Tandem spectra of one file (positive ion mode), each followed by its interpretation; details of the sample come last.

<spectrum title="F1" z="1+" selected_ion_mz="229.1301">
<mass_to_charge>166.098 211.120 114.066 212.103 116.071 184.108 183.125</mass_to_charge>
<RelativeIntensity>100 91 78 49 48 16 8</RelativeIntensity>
<assignment>"C8H12N3O+ (CH5NO2 lost)" "C9H15N4O2+ (H2O lost)" "C4H8N3O+" "C9H14N3O3+ (NH3 lost)" "C5H10NO2+" "C8H14N3O2+ (CH3NO lost)" "C8H15N4O+ (CH2O2 lost)"</assignment>
</spectrum>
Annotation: Ion C9H17N4O3+, likely [M+H]+ of C9H16N4O3; structure open. Class: Carboxylic acids and derivatives. Confidence 0.90. Retention 4.9 min.

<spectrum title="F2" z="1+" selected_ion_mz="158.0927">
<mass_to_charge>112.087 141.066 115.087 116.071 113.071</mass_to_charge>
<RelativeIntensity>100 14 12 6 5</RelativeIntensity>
<assignment>"C5H10N3+ (CH2O2 lost)" "C6H9N2O2+ (NH3 lost)" "C5H11N2O+ (HNCO lost)" "C5H10NO2+ (CH2N2 lost)" "C5H9N2O+ (CH3NO lost)"</assignment>
</spectrum>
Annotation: Ion C6H12N3O2+, likely [M+H]+ of C6H11N3O2; structure open. Class: Carboxylic acids and derivatives. Confidence 0.93. Retention 7.2 min.
Possible structures for C6H11N3O2 [M+H]+ (probability): 2-amino-5-(cyanoamino)pentanoic acid, N#CNCCCC(N)C(=O)O (0.39); NC1=NCCCC(C(=O)O)N1 (0.10); none of these (0.51)

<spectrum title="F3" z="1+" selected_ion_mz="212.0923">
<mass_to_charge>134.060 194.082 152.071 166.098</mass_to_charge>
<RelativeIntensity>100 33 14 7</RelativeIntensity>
<assignment>"C8H8NO+ (C2H6O3 lost)" "C10H12NO3+ (H2O lost)" "C8H10NO2+ (C2H4O2 lost)" ""</assignment>
</spectrum>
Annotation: Ion C10H14NO4+, likely [M+H]+ of C10H13NO4; structure open. Confidence 0.97. Retention 8.3 min.
Possible structures for C10H13NO4 [M+H]+ (probability): CC(=O)OCc1cnc(C)c(O)c1CO (in silico) (0.08); 3-[5-(2-carboxyethyl)-1H-pyrrol-2-yl]propanoic acid, O=C(O)CCc1ccc(CCC(=O)O)[nH]1 (0.06); CC(=O)OCc1c(CO)cnc(C)c1O (0.04); 3-[4-(2-carboxyethyl)-1H-pyrrol-3-yl]propanoic acid, O=C(O)CCc1c[nH]cc1CCC(=O)O (0.04); none of these (0.78)

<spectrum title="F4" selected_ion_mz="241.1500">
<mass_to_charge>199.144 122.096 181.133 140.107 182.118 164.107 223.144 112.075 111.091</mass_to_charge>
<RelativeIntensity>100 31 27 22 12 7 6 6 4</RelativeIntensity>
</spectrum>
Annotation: No annotation. Retention 8.5 min.

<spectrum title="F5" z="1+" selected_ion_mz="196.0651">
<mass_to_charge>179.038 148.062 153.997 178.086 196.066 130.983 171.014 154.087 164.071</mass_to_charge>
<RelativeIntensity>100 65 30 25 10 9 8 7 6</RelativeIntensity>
<assignment>"C7H7N4S+ (NH3 lost)" "C6H6N5+ (CH4S lost)" "" "" "C7H10N5S+ (precursor)" "" "" "" ""</assignment>
</spectrum>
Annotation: Ion C7H10N5S+, likely [M+H]+ of C7H9N5S; structure open. Confidence 0.99. Retention 8.6 min.

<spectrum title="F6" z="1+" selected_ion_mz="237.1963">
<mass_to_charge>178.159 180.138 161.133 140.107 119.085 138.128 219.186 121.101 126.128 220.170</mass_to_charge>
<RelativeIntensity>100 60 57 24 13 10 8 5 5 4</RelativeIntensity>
<assignment>"C12H20N+ (C2H5NO lost)" "C11H18NO+ (C3H7N lost)" "C12H17+ (C2H8N2O lost)" "" "C9H11+" "C9H16N+ (C5H9NO lost)" "C14H23N2+ (H2O lost)" "C9H13+" "C8H16N+" "C14H22NO+ (NH3 lost)"</assignment>
</spectrum>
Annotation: Tentative composition C14H25N2O+. Confidence 0.52. Retention 9.0 min.

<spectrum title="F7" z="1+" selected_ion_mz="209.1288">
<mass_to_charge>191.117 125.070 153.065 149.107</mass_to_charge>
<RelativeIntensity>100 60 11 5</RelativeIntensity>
<assignment>"C11H15N2O+ (H2O lost)" "C6H9N2O+ (C5H8O lost)" "C7H9N2O2+ (C4H8 lost)" "C9H13N2+ (C2H4O2 lost)"</assignment>
</spectrum>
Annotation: Composition C11H17N2O2+; not identified further. Confidence 0.96. Retention 9.4 min.

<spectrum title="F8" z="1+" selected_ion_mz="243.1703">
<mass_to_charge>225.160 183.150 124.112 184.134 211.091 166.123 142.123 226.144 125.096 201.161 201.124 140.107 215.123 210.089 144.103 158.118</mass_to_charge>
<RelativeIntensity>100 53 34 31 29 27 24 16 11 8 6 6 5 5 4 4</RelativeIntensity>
<assignment>"C12H21N2O2+ (H2O lost)" "C10H19N2O+ (C2H4O2 lost)" "C8H14N+" "C10H18NO2+ (C2H5NO lost)" "" "C10H16NO+ (C2H7NO2 lost)" "C8H16NO+" "C12H20NO3+ (NH3 lost)" "C8H13O+" "C10H21N2O2+ (C2H2O lost)" "C9H17N2O3+ (C3H6 lost)" "" "" "" "" "C8H16NO2+ (C4H7NO lost)"</assignment>
</spectrum>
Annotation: Ion C12H23N2O3+, likely [M+H]+ of C12H22N2O3; structure open. Class: Carboxylic acids and derivatives. Confidence 0.94. Retention 9.5 min.

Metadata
Organism: Actinomycetes
Study design: Actinomycete strains were extracted with different solvents and profiled by LC-MS/MS to mine peptides and other novel compounds. The design compares extracts of several strains and extraction fractions.
Extract: ethyl acetate
Project: T ISH SEVEN STRAIN MODELLING
Repository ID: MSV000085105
